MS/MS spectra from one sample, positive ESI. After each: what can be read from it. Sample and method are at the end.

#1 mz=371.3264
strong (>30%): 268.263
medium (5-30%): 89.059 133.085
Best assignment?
Ion formula C21H43N2O3+; adduct and structure open. RT = 511 s.
Possible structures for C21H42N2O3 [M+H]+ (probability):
Myristamidopropyl betaine, CCCCCCCCCCCCCC(=O)NCCC[N+](C)(C)CC(=O)[O-] (0.30)
not listed (0.70)
Peak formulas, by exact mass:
268.263 = C17H34NO+ (loss of C4H9NO2)

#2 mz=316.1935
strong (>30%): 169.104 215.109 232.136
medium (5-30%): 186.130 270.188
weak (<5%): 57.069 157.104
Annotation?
Ion C16H30NO3S+, likely [M+H]+ of C16H29NO3S; structure open. RT = 529 s.
Peak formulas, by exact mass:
157.104 = C9H17S+ (loss of C7H13NO3)
169.104 = C10H17S+ (loss of C6H13NO3)
186.130 = C10H20NS+ (loss of C6H10O3)
215.109 = C11H19O2S+ (loss of C5H11NO)
232.136 = C11H22NO2S+ (loss of C5H8O)
270.188 = C15H28NOS+ (loss of CH2O2)

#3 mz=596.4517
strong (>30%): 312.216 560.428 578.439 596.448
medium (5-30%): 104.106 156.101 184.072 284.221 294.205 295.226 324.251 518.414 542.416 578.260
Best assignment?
Ion formula C34H62NO7+; adduct and structure open. RT = 512 s.
Peak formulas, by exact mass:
104.106 = C5H14NO+
156.101 = C8H14NO2+
184.072 = C9H12O4+•
284.221 = C16H30NO3+
294.205 = C17H28NO3+
295.226 = C18H31O3+
312.216 = C17H30NO4+
324.251 = C19H34NO3+
542.416 = C34H56NO4+ (loss of 3 H2O)
560.428 = C34H58NO5+ (loss of 2 H2O)
578.439 = C34H60NO6+ (loss of H2O)
596.448 = C34H62NO7+ precursor

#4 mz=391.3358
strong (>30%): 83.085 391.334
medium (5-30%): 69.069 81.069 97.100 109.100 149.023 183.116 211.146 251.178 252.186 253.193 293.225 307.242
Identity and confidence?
Ion formula C29H43+; adduct and structure open. RT = 627 s.
Possible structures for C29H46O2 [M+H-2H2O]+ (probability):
CCC(C=CC(C)C1CC=C2C3=C(CCC21C)C1(C)CCC(O)CC1(O)CC3)C(C)C (0.10)
not listed (0.90)
Peak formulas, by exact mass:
69.069 = C5H9+
81.069 = C6H9+
83.085 = C6H11+
97.100 = C7H13+
109.100 = C8H13+
183.116 = C14H15+
211.146 = C16H19+ (loss of C13H24)
251.178 = C19H23+ (loss of C10H20)
252.186 = C19H24+•
253.193 = C19H25+ (loss of C10H18)
293.225 = C22H29+ (loss of C7H14)
307.242 = C23H31+ (loss of C6H12)
391.334 = C29H43+ precursor

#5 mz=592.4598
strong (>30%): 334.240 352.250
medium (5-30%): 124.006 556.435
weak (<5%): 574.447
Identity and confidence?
Ion C32H66NO6S+, likely [M+H]+ of C32H65NO6S; structure open. RT = 825 s.
Possible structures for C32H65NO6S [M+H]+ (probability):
CC(C)CCCCCCCCCCCC(O)C(CS(=O)(=O)O)NC(=O)C(O)CCCCCCCCCCC(C)C (0.23)
CCCCCCCCCCCCCCC(O)C(CS(=O)(=O)O)NC(=O)C(O)CCCCCCCCCCCCC (0.03)
not listed (0.74)
Peak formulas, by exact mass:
124.006 = C2H6NO3S+
334.240 = C17H36NO3S+
352.250 = C17H38NO4S+
556.435 = C32H62NO4S+ (loss of 2 H2O)

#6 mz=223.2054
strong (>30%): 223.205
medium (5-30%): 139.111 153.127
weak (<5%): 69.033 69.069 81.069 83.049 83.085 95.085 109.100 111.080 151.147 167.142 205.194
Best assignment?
Ion C15H27O+, likely [M+H]+ of C15H26O; structure open. RT = 597 s.
Peak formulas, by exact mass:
69.033 = C4H5O+ (loss of C11H22)
69.069 = C5H9+ (loss of C10H18O)
81.069 = C6H9+ (loss of C9H18O)
83.049 = C5H7O+ (loss of C10H20)
83.085 = C6H11+ (loss of C9H16O)
95.085 = C7H11+ (loss of C8H16O)
109.100 = C8H13+ (loss of C7H14O)
111.080 = C7H11O+ (loss of C8H16)
139.111 = C9H15O+ (loss of C6H12)
151.147 = C11H19+ (loss of C4H8O)
153.127 = C10H17O+ (loss of C5H10)
167.142 = C11H19O+ (loss of C4H8)
205.194 = C15H25+ (loss of H2O)
223.205 = C15H27O+ precursor

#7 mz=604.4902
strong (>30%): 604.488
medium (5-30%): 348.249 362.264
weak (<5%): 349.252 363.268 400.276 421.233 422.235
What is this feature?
Ion C35H67NNaO5+, likely [M+Na]+ of C35H67NO5; structure open. Class: Carboxylic acids and derivatives. RT = 680 s.
Possible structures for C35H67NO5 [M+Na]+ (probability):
2-(9-pentadecanoyloxyoctadecanoylamino)acetic acid, CCCCCCCCCCCCCCC(=O)OC(CCCCCCCCC)CCCCCCCC(=O)NCC(=O)O (0.18)
CCCCCCCCCCCCCCCC(CC(=O)NCC(=O)O)OC(=O)CCCCCCCCCCCC(C)C (in silico) (0.03)
COC(=O)CNC(=O)CC(CCCCCCCCCCCC(C)C)OC(=O)CCCCCCCCCCCC(C)C (in silico) (0.03)
CC(C)CCCCCCCCCCCCC(CC(=O)NCC(=O)O)OC(=O)CCCCCCCCCCCC(C)C (in silico) (0.03)
not listed (0.73)
Peak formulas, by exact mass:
348.249 = C19H35NNaO3+
362.264 = C20H37NNaO3+
604.488 = C35H67NNaO5+ precursor

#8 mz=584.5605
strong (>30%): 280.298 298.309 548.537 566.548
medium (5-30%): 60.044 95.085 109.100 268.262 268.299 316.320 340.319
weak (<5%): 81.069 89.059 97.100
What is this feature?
Ion C36H74NO4+, likely [M+H]+ of C36H73NO4; structure open. Class: Sphingolipids. RT = 647 s.
Peak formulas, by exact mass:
60.044 = C2H6NO+
81.069 = C6H9+
95.085 = C7H11+
97.100 = C7H13+
109.100 = C8H13+
268.262 = C17H34NO+
268.299 = C18H38N+
280.298 = C19H38N+
298.309 = C19H40NO+
316.320 = C19H42NO2+
340.319 = C21H42NO2+
548.537 = C36H70NO2+ (loss of 2 H2O)
566.548 = C36H72NO3+ (loss of H2O)

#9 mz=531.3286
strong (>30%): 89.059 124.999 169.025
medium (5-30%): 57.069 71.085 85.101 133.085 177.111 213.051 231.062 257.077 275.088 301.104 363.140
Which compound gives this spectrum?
Ion C24H52O10P+, likely [M+H]+ of C24H51O10P; structure open. RT = 580 s.
Possible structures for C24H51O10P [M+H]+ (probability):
CCCCCCCCCCCCOCCOCCOCCOCCOCCOCCOP(=O)(O)O (in silico) (0.21)
not listed (0.79)
Peak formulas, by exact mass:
57.069 = C4H9+
71.085 = C5H11+
85.101 = C6H13+
89.059 = C4H9O2+
124.999 = C2H6O4P+
133.085 = C6H13O3+
169.025 = C4H10O5P+
177.111 = C8H17O4+
213.051 = C6H14O6P+
231.062 = C6H16O7P+
257.077 = C8H18O7P+
275.088 = C8H20O8P+
301.104 = C10H22O8P+
363.140 = C12H28O10P+ (loss of C12H24)

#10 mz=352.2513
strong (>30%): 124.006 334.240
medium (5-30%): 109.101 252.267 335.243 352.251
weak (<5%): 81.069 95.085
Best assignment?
Ion C17H38NO4S+, likely [M+H]+ of C17H37NO4S; structure open. Class: Organic sulfonic acids and derivatives. RT = 521 s.
Possible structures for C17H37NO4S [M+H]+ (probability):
Capnine, CC(C)CCCCCCCCCCCC(O)C(N)CS(=O)(=O)O (0.30)
CCCCCCCCCCCCCCC(O)C(N)CS(=O)(=O)O (in silico) (0.08)
not listed (0.62)
Peak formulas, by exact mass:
95.085 = C7H11+
109.101 = C8H13+
124.006 = C2H6NO3S+
252.267 = C17H34N+ (loss of H4O4S)
334.240 = C17H36NO3S+ (loss of H2O)
352.251 = C17H38NO4S+ precursor

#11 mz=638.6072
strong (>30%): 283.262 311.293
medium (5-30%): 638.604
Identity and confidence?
Ion formula C40H80NO4+; adduct and structure open. RT = 818 s.
Peak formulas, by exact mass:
283.262 = C18H35O2+
311.293 = C20H39O2+
638.604 = C40H80NO4+ precursor

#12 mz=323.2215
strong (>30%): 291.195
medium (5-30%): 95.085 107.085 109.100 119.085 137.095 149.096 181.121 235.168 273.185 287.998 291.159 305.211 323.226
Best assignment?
Ion C19H31O4+, likely [M+H]+ of C19H30O4; structure open. RT = 553 s.
Peak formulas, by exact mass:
95.085 = C7H11+
107.085 = C8H11+
109.100 = C8H13+
119.085 = C9H11+
137.095 = C9H13O+ (loss of C10H18O3)
149.096 = C10H13O+ (loss of C9H18O3)
181.121 = C11H17O2+ (loss of C8H14O2)
235.168 = C15H23O2+ (loss of C4H8O2)
273.185 = C18H25O2+ (loss of CH6O2)
291.195 = C18H27O3+ (loss of CH4O)

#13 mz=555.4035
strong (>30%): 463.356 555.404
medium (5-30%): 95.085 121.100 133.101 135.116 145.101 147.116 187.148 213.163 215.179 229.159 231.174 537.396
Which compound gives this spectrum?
Ion formula C35H55O5+; adduct and structure open. RT = 649 s.
Peak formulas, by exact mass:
95.085 = C7H11+
121.100 = C9H13+
133.101 = C10H13+
135.116 = C10H15+
145.101 = C11H13+
147.116 = C11H15+
187.148 = C14H19+
213.163 = C16H21+
215.179 = C16H23+
229.159 = C16H21O+
231.174 = C16H23O+
463.356 = C32H47O2+ (loss of C3H8O3)
555.404 = C35H55O5+ precursor

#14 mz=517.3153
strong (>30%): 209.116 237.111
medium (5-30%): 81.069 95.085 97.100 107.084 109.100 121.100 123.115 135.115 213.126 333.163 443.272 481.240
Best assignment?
Ion formula C30H45O7+; adduct and structure open. RT = 631 s.
Peak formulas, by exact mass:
81.069 = C6H9+
95.085 = C7H11+
97.100 = C7H13+
107.084 = C8H11+
109.100 = C8H13+
121.100 = C9H13+
135.115 = C10H15+
209.116 = C12H17O3+
213.126 = C15H17O+
237.111 = C13H17O4+

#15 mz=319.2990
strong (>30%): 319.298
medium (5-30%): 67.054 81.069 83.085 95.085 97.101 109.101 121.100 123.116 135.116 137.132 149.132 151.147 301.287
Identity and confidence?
Ion formula C22H39O+; adduct and structure open. RT = 686 s.
Peak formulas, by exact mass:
67.054 = C5H7+
81.069 = C6H9+
83.085 = C6H11+
95.085 = C7H11+
97.101 = C7H13+
109.101 = C8H13+
121.100 = C9H13+ (loss of C13H26O)
123.116 = C9H15+ (loss of C13H24O)
135.116 = C10H15+ (loss of C12H24O)
137.132 = C10H17+ (loss of C12H22O)
149.132 = C11H17+ (loss of C11H22O)
151.147 = C11H19+ (loss of C11H20O)
301.287 = C22H37+ (loss of H2O)
319.298 = C22H39O+ precursor

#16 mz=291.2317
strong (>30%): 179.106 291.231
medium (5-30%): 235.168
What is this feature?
Ion C19H31O2+, likely [M+H]+ of C19H30O2; structure open. RT = 615 s.
Possible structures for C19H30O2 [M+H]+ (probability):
1-(3,5-ditert-butyl-4-hydroxyphenyl)pentan-1-one, CCCCC(=O)c1cc(C(C)(C)C)c(O)c(C(C)(C)C)c1 (0.10)
not listed (0.90)
Peak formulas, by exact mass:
179.106 = C11H15O2+ (loss of C8H16)
235.168 = C15H23O2+ (loss of C4H8)
291.231 = C19H31O2+ precursor

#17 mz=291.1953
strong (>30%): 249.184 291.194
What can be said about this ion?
Ion formula C18H27O3+; adduct and structure open. RT = 547 s.
Peak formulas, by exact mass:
249.184 = C16H25O2+ (loss of C2H2O)
291.194 = C18H27O3+ precursor

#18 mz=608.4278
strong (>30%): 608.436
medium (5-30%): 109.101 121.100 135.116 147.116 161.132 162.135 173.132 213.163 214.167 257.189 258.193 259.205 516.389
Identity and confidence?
Level 3: PE 26:0 | C31H62NO8P | [M+H]+. RT = 642 s.
Peak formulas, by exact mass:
109.101 = C8H13+
121.100 = C9H13+
135.116 = C10H15+
147.116 = C11H15+
161.132 = C12H17+
173.132 = C13H17+
213.163 = C16H21+
257.189 = C18H25O+
259.205 = C18H27O+

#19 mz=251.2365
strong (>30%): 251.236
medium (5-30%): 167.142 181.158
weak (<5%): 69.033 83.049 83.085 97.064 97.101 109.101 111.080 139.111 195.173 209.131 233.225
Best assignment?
Ion formula C17H31O+; adduct and structure open. RT = 633 s.
Peak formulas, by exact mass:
69.033 = C4H5O+ (loss of C13H26)
83.049 = C5H7O+ (loss of C12H24)
83.085 = C6H11+ (loss of C11H20O)
97.064 = C6H9O+ (loss of C11H22)
97.101 = C7H13+ (loss of C10H18O)
109.101 = C8H13+ (loss of C9H18O)
111.080 = C7H11O+ (loss of C10H20)
139.111 = C9H15O+ (loss of C8H16)
167.142 = C11H19O+ (loss of C6H12)
181.158 = C12H21O+ (loss of C5H10)
195.173 = C13H23O+ (loss of C4H8)
233.225 = C17H29+ (loss of H2O)
251.236 = C17H31O+ precursor

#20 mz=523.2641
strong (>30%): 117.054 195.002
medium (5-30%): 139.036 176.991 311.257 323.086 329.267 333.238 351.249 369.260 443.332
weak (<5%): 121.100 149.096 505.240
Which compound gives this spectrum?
Ion C22H45NaO10P+, likely [M+Na]+ of C22H45O10P; structure open. Class: Glycerophospholipids. RT = 540 s.
Peak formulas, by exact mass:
117.054 = C5H9O3+
139.036 = C5H8NaO3+
176.991 = C3H7NaO5P+
195.002 = C3H9NaO6P+
311.257 = C19H35O3+
323.086 = C10H21NaO8P+
329.267 = C19H37O4+ (loss of C3H8NaO6P)
351.249 = C19H36NaO4+ (loss of C3H9O6P)
369.260 = C19H38NaO5+ (loss of C3H7O5P)

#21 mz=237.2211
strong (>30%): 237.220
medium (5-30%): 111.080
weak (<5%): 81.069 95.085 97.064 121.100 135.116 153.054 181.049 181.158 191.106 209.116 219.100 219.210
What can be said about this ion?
Ion formula C16H29O+; adduct and structure open. Possibly formed in the source. RT = 630 s.
Peak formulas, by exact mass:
81.069 = C6H9+ (loss of C10H20O)
95.085 = C7H11+ (loss of C9H18O)
97.064 = C6H9O+ (loss of C10H20)
111.080 = C7H11O+ (loss of C9H18)
121.100 = C9H13+ (loss of C7H16O)
135.116 = C10H15+ (loss of C6H14O)
181.158 = C12H21O+ (loss of C4H8)
219.210 = C16H27+ (loss of H2O)
237.220 = C16H29O+ precursor

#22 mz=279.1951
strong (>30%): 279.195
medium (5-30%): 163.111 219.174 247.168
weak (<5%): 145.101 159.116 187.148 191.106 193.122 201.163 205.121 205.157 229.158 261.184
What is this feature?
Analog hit: Methyl jasmonate | CCC=CCC1C(=O)CCC1CC(=O)OC | [M+H]+ | delta +54.0470 | +C4H6. Ion C17H27O3+, neutral C17H26O3. Treat the relationship as a lead only. RT = 551 s.
Peak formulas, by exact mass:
145.101 = C11H13+ (loss of C6H14O3)
159.116 = C12H15+ (loss of C5H12O3)
163.111 = C11H15O+ (loss of C6H12O2)
187.148 = C14H19+ (loss of C3H8O3)
191.106 = C12H15O2+ (loss of C5H12O)
201.163 = C15H21+ (loss of C2H6O3)
205.121 = C13H17O2+ (loss of C4H10O)
205.157 = C14H21O+ (loss of C3H6O2)
219.174 = C15H23O+ (loss of C2H4O2)
229.158 = C16H21O+ (loss of CH6O2)
247.168 = C16H23O2+ (loss of CH4O)
261.184 = C17H25O2+ (loss of H2O)
279.195 = C17H27O3+ precursor

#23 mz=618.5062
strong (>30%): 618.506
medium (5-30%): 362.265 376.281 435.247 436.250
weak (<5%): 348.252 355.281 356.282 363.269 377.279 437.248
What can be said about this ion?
Ion C36H69NNaO5+, likely [M+Na]+ of C36H69NO5; structure open. RT = 718 s.
Possible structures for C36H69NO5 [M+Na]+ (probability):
2-(3-hexadecanoyloxyoctadecanoylamino)acetic acid, CCCCCCCCCCCCCCCC(=O)OC(CCCCCCCCCCCCCCC)CC(=O)NCC(=O)O (0.24)
2-(9-hexadecanoyloxyoctadecanoylamino)acetic acid, CCCCCCCCCCCCCCCC(=O)OC(CCCCCCCCC)CCCCCCCC(=O)NCC(=O)O (0.15)
not listed (0.61)
Peak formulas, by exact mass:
355.281 = C19H40NaO4+
362.265 = C20H37NNaO3+
376.281 = C21H39NNaO3+
618.506 = C36H69NNaO5+ precursor

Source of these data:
Source given for the study: environmental samples
Acquired on: LTQ Orbitrap Elite
Study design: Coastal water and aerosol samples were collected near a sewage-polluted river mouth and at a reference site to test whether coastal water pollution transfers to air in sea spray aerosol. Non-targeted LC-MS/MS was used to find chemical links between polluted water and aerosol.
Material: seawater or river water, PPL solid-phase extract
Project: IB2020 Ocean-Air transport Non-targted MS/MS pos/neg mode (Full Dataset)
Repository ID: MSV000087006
